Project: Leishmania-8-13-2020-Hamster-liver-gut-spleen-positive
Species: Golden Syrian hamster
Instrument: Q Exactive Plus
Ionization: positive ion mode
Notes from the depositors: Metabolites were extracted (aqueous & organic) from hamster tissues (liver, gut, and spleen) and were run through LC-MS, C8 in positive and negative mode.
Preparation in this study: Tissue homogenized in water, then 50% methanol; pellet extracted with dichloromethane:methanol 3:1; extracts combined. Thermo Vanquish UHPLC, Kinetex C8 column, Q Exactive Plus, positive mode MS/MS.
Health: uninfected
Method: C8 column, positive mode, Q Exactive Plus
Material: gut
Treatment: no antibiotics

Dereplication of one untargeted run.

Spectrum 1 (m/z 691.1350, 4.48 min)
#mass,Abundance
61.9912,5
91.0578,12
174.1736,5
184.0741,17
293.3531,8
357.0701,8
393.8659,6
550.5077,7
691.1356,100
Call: Not annotated.

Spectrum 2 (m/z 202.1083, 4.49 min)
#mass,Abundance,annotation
68.0500,4,C4H6N+ loss of C6H6N4
79.0296,6,C4H3N2+ loss of C6H9N3
81.0452,4,
93.0451,13,C5H5N2+ loss of C5H7N3
95.0606,4,C5H7N2+ loss of C5H5N3
96.0447,2,
108.0555,2,
119.0602,3,
120.0557,25,C6H6N3+ loss of C4H6N2
121.0635,7,
132.0554,2,
134.0711,7,C7H8N3+ loss of C3H4N2
161.0821,100,C8H9N4+ loss of C2H3N
162.0896,3,
175.0981,4,
179.0927,21,
202.1086,38,C10H12N5+ (precursor)
Call: The ion is C10H12N5+.

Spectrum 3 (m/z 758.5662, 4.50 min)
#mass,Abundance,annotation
60.0815,6,C3H10N+
71.0735,3,
86.0969,32,C5H12N+
98.9845,3,
104.1073,2,
124.9999,22,C2H6O4P+
184.0733,100,C5H15NO4P+
758.5678,2,C42H81NO8P+ (precursor)
Call: Fragments are those of a phosphatidylcholine. Mass fits PC 34:2, C42H80NO8P, as [M+H]+. Sum composition; the individual chains are not resolved.

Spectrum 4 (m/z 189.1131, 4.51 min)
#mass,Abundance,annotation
66.0344,39,C4H4N+ loss of C6H9N3
67.0300,4,C3H3N2+ loss of C7H10N2
84.0816,6,C5H10N+ loss of C5H3N3
102.9546,5,
107.0606,94,C6H7N2+ loss of C4H6N2
108.0686,13,C6H8N2+•
119.9577,9,
120.9652,22,
121.9730,8,
132.0894,5,
143.9813,6,
147.0654,5,
148.0869,100,C8H10N3+ loss of C2H3N
189.1135,80,C10H13N4+ (precursor)
Call: The ion is C10H13N4+.

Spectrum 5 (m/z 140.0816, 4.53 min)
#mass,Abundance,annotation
57.0455,12,C2H5N2+ loss of C4H5NO
57.9355,2,
58.0295,27,C2H4NO+ loss of C4H6N2
70.0657,2,
71.0609,6,C3H7N2+ loss of C3H3NO
74.0969,3,
81.0452,4,
95.0607,3,
98.0717,100,C4H8N3+ loss of C2H2O
99.0557,28,C4H7N2O+ loss of C2H3N
116.9725,7,
122.0715,51,C6H8N3+ loss of H2O
140.0818,54,C6H10N3O+ (precursor)
Call: The ion is C6H10N3O+.

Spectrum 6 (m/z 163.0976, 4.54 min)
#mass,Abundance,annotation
54.0346,85,C3H4N+ loss of C5H7N3
68.0501,2,
81.0453,72,C4H5N2+ loss of C4H6N2
82.0531,89,
95.0607,11,C5H7N2+ loss of C3H4N2
98.0716,5,C4H8N3+ loss of C4H3N
105.0338,4,
121.0763,2,
122.0715,100,C6H8N3+ loss of C2H3N
123.0792,62,C6H9N3+•
136.0870,27,C7H10N3+ loss of HCN
140.0818,27,
163.0978,86,C8H11N4+ (precursor)
Call: The ion is C8H11N4+.

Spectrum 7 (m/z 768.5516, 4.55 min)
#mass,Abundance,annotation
55.0550,10,C4H7+
57.0706,33,C4H9+
67.0549,29,C5H7+
69.0705,12,C5H9+
71.0862,19,C5H11+
79.0548,16,C6H7+
81.0704,25,C6H9+
85.1017,11,C6H13+
86.0969,30,C5H12N+
91.0546,32,C7H7+
93.0703,13,C7H9+
95.0859,27,C7H11+
105.0702,18,C8H9+
119.0857,12,C9H11+
125.0000,16,C2H6O4P+
184.0734,88,C5H15NO4P+
341.3046,34,C21H41O3+
627.5340,100,C41H71O4+ loss of C2H8NO4P
Call: The ion is C43H79NO8P+. Class: Glycerophospholipids.

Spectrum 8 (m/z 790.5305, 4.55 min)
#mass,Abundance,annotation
57.0707,16,C4H9+
67.0549,19,C5H7+
69.0705,15,C5H9+
71.0861,11,C5H11+
81.0704,17,C6H9+
86.0969,36,C5H12N+
91.0547,13,C7H7+
93.0703,9,C7H9+
95.0859,17,C7H11+
120.9663,26,
125.0000,24,
164.0084,23,C2H8NNaO4P+
184.0734,100,
185.0771,20,
186.0781,9,
605.5490,32,
649.5190,39,
790.5362,13,C43H78NNaO8P+ (precursor)
Call: The ion is C43H78NNaO8P+. Class: Glycerophospholipids. This ion alone may not settle the call.

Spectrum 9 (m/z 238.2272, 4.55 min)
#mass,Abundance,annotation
70.0658,9,C4H8N+ loss of C10H20N2
72.0814,12,C4H10N+ loss of C10H18N2
96.0814,6,C6H10N+ loss of C8H18N2
98.0968,12,C6H12N+ loss of C8H16N2
100.1124,22,C6H14N+ loss of C8H14N2
122.0965,11,C8H12N+ loss of C6H16N2
124.1122,12,C8H14N+ loss of C6H14N2
125.0156,9,
125.1074,12,C7H13N2+ loss of C7H15N
139.0301,5,
139.1232,19,C8H15N2+ loss of C6H13N
150.1280,10,C10H16N+ loss of C4H12N2
153.1382,10,C9H17N2+ loss of C5H11N
167.1541,100,C10H19N2+ loss of C4H9N
179.1800,4,C13H23+ loss of CH5N3
209.7932,4,
238.2282,50,C14H28N3+ (precursor)
Call: The ion is C14H28N3+.

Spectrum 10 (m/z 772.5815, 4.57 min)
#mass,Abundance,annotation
60.0815,6,C3H10N+
67.0549,3,
81.0704,2,
86.0969,28,C5H12N+
95.0857,2,
98.9844,2,
124.9999,19,C2H6O4P+
184.0733,100,C5H15NO4P+
631.5584,3,
772.5880,2,C43H83NO8P+ (precursor)
Call: The ion is C43H83NO8P+. Class: Glycerophospholipids.

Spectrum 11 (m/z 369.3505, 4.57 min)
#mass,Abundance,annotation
67.0548,19,C5H7+
69.0705,18,C5H9+
81.0704,39,C6H9+
83.0860,13,C6H11+
93.0703,16,C7H9+
95.0859,41,C7H11+
105.0704,16,C8H9+
107.0860,16,C8H11+
109.1015,32,C8H13+
119.0858,18,C9H11+
121.1012,13,C9H13+
133.1015,15,C10H13+
135.1169,27,C10H15+
147.1168,41,C11H15+
149.1324,13,C11H17+
161.1323,31,C12H17+
175.1477,13,C13H19+ loss of C14H26
369.3510,100,C27H45+ (precursor)
Call: The ion is C27H45+. Class: Steroids and steroid derivatives.

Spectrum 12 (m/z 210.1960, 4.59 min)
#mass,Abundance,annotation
70.0658,4,
72.0814,16,C4H10N+ loss of C8H14N2
96.0810,3,
97.0765,14,C5H9N2+ loss of C7H15N
98.0968,9,C6H12N+ loss of C6H12N2
100.1125,10,C6H14N+ loss of C6H10N2
111.0920,13,C6H11N2+ loss of C6H13N
124.0998,2,
139.1230,100,C8H15N2+ loss of C4H9N
167.1546,4,C10H19N2+ loss of C2H5N
210.1976,6,C12H24N3+ (precursor)
Call: The ion is C12H24N3+.

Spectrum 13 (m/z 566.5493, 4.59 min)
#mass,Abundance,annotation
67.0546,7,C5H7+
79.0548,5,C6H7+
81.0706,5,C6H9+
82.0658,13,C5H8N+
227.2650,4,
252.2681,5,C17H34N+
264.2684,100,C18H34N+
282.2792,13,C18H36NO+
283.2822,8,
302.1868,4,
310.3094,8,
311.3138,11,
328.3410,6,
421.3956,4,
548.5388,11,
Call: ceramide; Cer 18:1;O2/18:0; C36H71NO3; [M+H]+.

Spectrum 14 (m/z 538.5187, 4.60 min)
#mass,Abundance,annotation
56.0503,4,
57.0706,5,C4H9+
67.0549,7,C5H7+
69.0705,4,C5H9+
81.0705,5,C6H9+
82.0656,16,C5H8N+
83.0862,3,
85.1017,3,
95.0860,4,
96.0812,7,C6H10N+
161.0840,3,
252.2675,5,
264.2402,2,
264.2681,100,C18H34N+
282.2791,12,C18H36NO+
283.2829,6,
287.8012,3,
520.5079,12,C34H66NO2+ loss of H2O
Call: ceramide; Cer 18:1;O2/16:0; C34H67NO3; [M+H]+. Double-bond positions are not determined.

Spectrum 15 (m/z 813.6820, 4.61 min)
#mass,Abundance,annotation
60.0815,6,C3H10N+
71.0735,2,
86.0969,29,C5H12N+
98.9846,3,
104.1076,3,
125.0000,20,C2H6O4P+
184.0735,100,C5H15NO4P+
185.0769,4,
Call: [M+H]+ of SM 42:2;O2, C47H93N2O6P (rule-based lipid annotation). Sum composition; the individual chains are not resolved.

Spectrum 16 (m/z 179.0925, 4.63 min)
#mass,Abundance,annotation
56.0138,13,C2H2NO+ loss of C6H9N3
68.0501,8,C4H6N+ loss of C4H5N3O
69.0454,7,C3H5N2+ loss of C5H6N2O
83.0609,3,
95.0608,28,C5H7N2+ loss of C3H4N2O
96.0561,7,C4H6N3+ loss of C4H5NO
97.0401,12,C4H5N2O+ loss of C4H6N2
110.0716,6,C5H8N3+ loss of C3H3NO
120.0558,6,C6H6N3+ loss of C2H5NO
122.0713,3,
137.0823,100,C6H9N4+ loss of C2H2O
138.0664,5,C6H8N3O+ loss of C2H3N
161.0823,4,
179.0928,32,C8H11N4O+ (precursor)
Call: The ion is C8H11N4O+. Class: Azoles.

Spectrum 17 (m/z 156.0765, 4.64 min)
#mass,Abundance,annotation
55.0548,6,C4H7+ loss of C2H3N3O2
56.0503,7,C3H6N+ loss of C3H4N2O2
58.0659,36,C3H8N+ loss of C3H2N2O2
69.0454,62,C3H5N2+ loss of C3H5NO2
69.0707,6,C5H9+ loss of CHN3O2
71.0609,7,C3H7N2+ loss of C3H3NO2
72.0815,23,C4H10N+ loss of C2N2O2
81.0454,30,C4H5N2+ loss of C2H5NO2
84.0562,8,C3H6N3+ loss of C3H4O2
85.0403,7,C3H5N2O+ loss of C3H5NO
86.0608,6,C4H8NO+ loss of C2H2N2O
98.0479,99,
110.0716,100,C5H8N3+ loss of CH2O2
114.0666,23,C4H8N3O+ loss of C2H2O
115.0505,11,C4H7N2O2+ loss of C2H3N
139.0742,64,C6H9N3O+•
141.0535,6,
156.0770,38,C6H10N3O2+ (precursor)
Call: Likely formula C6H9N3O2 ([M+H]+, ion C6H10N3O2+).
Chance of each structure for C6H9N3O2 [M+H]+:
histidine, NC(Cc1c[nH]cn1)C(=O)O: 0.35
none of these: 0.65

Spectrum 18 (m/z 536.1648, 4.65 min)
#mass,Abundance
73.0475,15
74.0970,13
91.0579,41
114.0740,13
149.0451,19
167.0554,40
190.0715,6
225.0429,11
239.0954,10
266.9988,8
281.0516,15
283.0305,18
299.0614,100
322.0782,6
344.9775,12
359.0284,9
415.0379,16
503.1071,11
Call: No annotation.

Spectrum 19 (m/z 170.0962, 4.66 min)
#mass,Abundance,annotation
56.0502,2,C3H6N+ loss of C9H6
59.0611,4,
65.0391,1,C5H5+ loss of C7H7N
72.0813,2,
81.0453,4,
83.0609,3,
84.0449,1,
92.0499,16,C6H6N+ loss of C6H6
93.0577,24,C6H7N+•
97.0764,1,
98.0716,6,
124.0776,1,
124.0870,6,
125.0711,2,
125.1155,1,
142.0975,1,
153.0697,2,C12H9+ loss of NH3
170.0964,100,C12H12N+ (precursor)
Call: The ion is C12H12N+. Class: Benzene and substituted derivatives.

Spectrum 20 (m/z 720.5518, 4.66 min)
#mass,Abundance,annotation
60.0815,5,C3H10N+
71.0734,2,
86.0970,26,C5H12N+
104.1075,2,
125.0000,19,C2H6O4P+
184.0735,100,C5H15NO4P+
579.5221,2,
605.5485,2,
720.5624,2,C39H79NO8P+ (precursor)
Call: [M+H]+ of PC 31:0, C39H78NO8P (rule-based lipid annotation). Only the total of carbons and double bonds is known.

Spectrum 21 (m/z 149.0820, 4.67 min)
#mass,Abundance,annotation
67.0297,100,C3H3N2+ loss of C4H6N2
68.0500,5,C4H6N+ loss of C3H3N3
81.0450,3,
105.0338,20,
107.0606,10,C6H7N2+ loss of CH2N2
108.0557,6,C5H6N3+ loss of C2H3N
108.0687,22,C6H8N2+•
109.0765,2,
121.0285,2,
122.0715,12,C6H8N3+ loss of HCN
140.0816,4,
149.0820,54,C7H9N4+ (precursor)
Call: The ion is C7H9N4+.

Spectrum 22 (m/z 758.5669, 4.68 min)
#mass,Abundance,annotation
60.0815,5,C3H10N+
71.0735,3,
86.0969,28,C5H12N+
98.9845,3,
124.9999,19,C2H6O4P+
184.0733,100,C5H15NO4P+
Call: Lipid: PC 34:2 (C42H80NO8P, [M+H]+). Only the total of carbons and double bonds is known.

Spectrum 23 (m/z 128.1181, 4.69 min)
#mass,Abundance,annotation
55.0550,12,C4H7+ loss of C2H7N3
57.0454,5,C2H5N2+ loss of C4H9N
58.0658,4,
59.0610,4,C2H7N2+ loss of C4H7N
69.0706,4,
70.0657,57,C4H8N+ loss of C2H6N2
70.9581,2,
72.0812,3,
82.0657,87,C5H8N+ loss of CH6N2
85.0400,5,
85.0765,16,C4H9N2+ loss of C2H5N
86.0605,9,
86.0972,2,
100.0761,22,
111.0919,100,C6H11N2+ loss of NH3
128.1183,16,C6H14N3+ (precursor)
Call: The ion is C6H14N3+.

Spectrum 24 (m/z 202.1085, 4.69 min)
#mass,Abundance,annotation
54.0346,2,
68.0502,5,C4H6N+ loss of C6H6N4
79.0296,9,C4H3N2+ loss of C6H9N3
81.0454,2,
93.0452,13,C5H5N2+ loss of C5H7N3
95.0608,3,
96.0447,3,
119.0608,3,
120.0558,27,C6H6N3+ loss of C4H6N2
121.0638,6,
132.0561,3,
134.0713,7,C7H8N3+ loss of C3H4N2
161.0822,100,C8H9N4+ loss of C2H3N
162.0900,4,
175.0977,3,
179.0928,22,
202.1089,40,C10H12N5+ (precursor)
Call: The ion is C10H12N5+.

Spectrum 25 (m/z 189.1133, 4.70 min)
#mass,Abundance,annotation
66.0345,43,C4H4N+ loss of C6H9N3
68.0501,4,C4H6N+ loss of C6H7N3
70.9784,6,
72.0817,3,
81.0452,3,
91.0552,3,
107.0608,83,C6H7N2+ loss of C4H6N2
108.0687,12,C6H8N2+•
118.9493,6,
119.9572,3,
120.9653,12,
121.0762,4,
121.9729,6,
143.9816,4,
144.9886,4,
148.0869,100,C8H10N3+ loss of C2H3N
149.0952,6,
189.1135,67,C10H13N4+ (precursor)
Call: The ion is C10H13N4+.

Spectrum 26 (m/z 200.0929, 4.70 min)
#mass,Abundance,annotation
54.0345,5,C3H4N+ loss of C7H6N4
56.0504,7,C3H6N+ loss of C7H4N4
66.0345,77,C4H4N+ loss of C6H6N4
81.0451,14,C4H5N2+ loss of C6H5N3
86.0967,7,
107.0606,8,C6H7N2+ loss of C4H3N3
109.0401,18,
118.0403,60,C6H4N3+ loss of C4H6N2
120.0562,12,C6H6N3+ loss of C4H4N2
132.0560,20,C7H6N3+ loss of C3H4N2
133.0636,43,C7H7N3+•
136.0507,61,
154.1592,18,
159.0666,60,C8H7N4+ loss of C2H3N
160.0745,100,C8H8N4+•
173.0823,8,C9H9N4+ loss of HCN
200.0926,73,C10H10N5+ (precursor)
Call: The ion is C10H10N5+.

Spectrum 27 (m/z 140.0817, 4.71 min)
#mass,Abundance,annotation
57.0455,10,C2H5N2+ loss of C4H5NO
57.9354,2,
58.0295,24,C2H4NO+ loss of C4H6N2
71.0609,4,
74.0970,4,
81.0452,4,C4H5N2+ loss of C2H5NO
95.0606,4,
98.0717,100,C4H8N3+ loss of C2H2O
99.0557,23,C4H7N2O+ loss of C2H3N
116.9722,10,
122.0715,46,C6H8N3+ loss of H2O
140.0819,51,C6H10N3O+ (precursor)
Call: The ion is C6H10N3O+.

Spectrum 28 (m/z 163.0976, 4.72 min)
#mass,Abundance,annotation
54.0346,95,C3H4N+ loss of C5H7N3
68.0501,3,
81.0453,78,C4H5N2+ loss of C4H6N2
82.0531,94,
83.0609,2,
95.0608,12,C5H7N2+ loss of C3H4N2
97.0765,3,
98.0718,3,
105.0338,4,
122.0716,100,C6H8N3+ loss of C2H3N
123.0793,57,C6H9N3+•
136.0870,27,C7H10N3+ loss of HCN
140.0819,27,
163.0979,83,C8H11N4+ (precursor)
Call: The ion is C8H11N4+.

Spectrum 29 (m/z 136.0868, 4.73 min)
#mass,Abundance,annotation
54.0346,7,C3H4N+ loss of C4H6N2
56.0501,1,
68.0502,17,C4H6N+ loss of C3H4N2
81.0453,2,C4H5N2+ loss of C3H5N
83.0609,2,C4H7N2+ loss of C3H3N
91.0547,9,
94.0656,2,C6H8N+ loss of CH2N2
95.0609,27,C5H7N2+ loss of C2H3N
96.0687,28,
108.0560,3,C5H6N3+ loss of C2H4
108.0811,2,
109.0764,42,C6H9N2+ loss of HCN
118.0653,3,
119.0351,2,
119.0604,3,C7H7N2+ loss of NH3
121.0630,2,
121.0894,2,
136.0870,100,C7H10N3+ (precursor)
Call: The ion is C7H10N3+.
